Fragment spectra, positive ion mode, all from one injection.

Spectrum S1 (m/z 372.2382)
55.0547[25][C4H7+]  60.0812[200][C3H10N+]  67.0546[133][C5H7+]  69.0702[22][C5H9+]  71.0494[65][C4H7O+]  79.0544[67][C6H7+]  81.0700[341][C6H9+]  85.0285[289][C4H5O2+]  91.0542[62][C7H7+]  93.0699[45][C7H9+]  95.0855[24][C7H11+]  99.0441[28][C5H7O2+]  105.0699[93][C8H9+]  107.0855[91][C8H11+]  109.1012[69][C8H13+]  121.1012[64][C9H13+]  123.1168[168][C9H15+]  125.0960[51][C8H13O+]  129.0546[27][C6H9O3+]  133.1011[320][C10H13+]  144.1019[67][C7H14NO2+]  147.1169[31][C11H15+]  151.1118[111][C10H15O+]  169.1223[58][C10H17O2+]  213.0758[90][C10H13O5+]  239.0913[57]  295.1534[62][C16H23O5+]  372.2383[999][C19H34NO6+ (precursor)]
Lipid: CAR 12:2;O2 (C19H33NO6, [M+H]+). The places of the oxygens and of any double bond are not determined. Retention time: 2.6 min.

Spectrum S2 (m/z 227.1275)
67.0546[125][C5H7+]  79.0544[84][C6H7+]  81.0701[63][C6H9+]  91.0543[97][C7H7+]  93.0699[77][C7H9+]  95.0492[105][C6H7O+]  97.0648[106][C6H9O+]  99.0441[107][C5H7O2+]  101.0234[112][C4H5O3+]  105.0700[57][C8H9+]  107.0492[228][C7H7O+]  107.0855[72][C8H11+]  109.1012[79][C8H13+]  119.0856[73][C9H11+]  121.1012[138][C9H13+]  125.0598[129][C7H9O2+]  131.0855[216][C10H11+]  135.1167[87][C10H15+]  145.1012[375][C11H13+]  149.0961[234][C10H13O+]  155.0855[117][C12H11+]  163.1118[364][C11H15O+]  167.0704[71][C9H11O3+]  173.0961[402][C12H13O+]  182.1174[88]  191.1067[999][C12H15O2+]  209.1172[355][C12H17O3+]  227.1265[73][C12H19O4+ (precursor)]
Likely formula C12H18O4 ([M+H]+, ion C12H19O4+). (p = 0.90). Retention time: 2.6 min.

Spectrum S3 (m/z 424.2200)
81.0701[47][C6H9+]  85.0285[58][C4H5O2+]  95.0856[105][C7H11+]  107.0490[51][C7H7O+]  109.1011[46][C8H13+]  113.0595[58][C6H9O2+]  113.0960[55][C7H13O+]  119.0855[82][C9H11+]  121.0648[290][C8H9O+]  133.1011[55][C10H13+]  135.1167[135][C10H15+]  137.0597[243][C8H9O2+]  141.0183[51][C6H5O4+]  149.1326[106][C11H17+]  159.1169[135][C12H15+]  177.1274[332][C12H17O+]  195.1379[937][C12H19O2+]  213.1485[281][C12H21O3+]  231.1015[999][C14H15O3+]  231.1589[108][C12H23O4+]  232.1049[69]  247.0927[41]  247.1300[155]  248.1320[46]  249.1099[43]  249.1460[121]  255.1013[67]
Likely formula C18H30O10 ([M+NH4]+, ion C18H34NO10+). (p = 0.97). Retention time: 2.6 min.

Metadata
Organism: Homo sapiens
Mass spectrometer: Q Exactive
Material: urine
Extract: methanol
Clinical group: healthy
Method: C18 positive ESI, Q Exactive
Title: Amerindians UrbanizationGradient
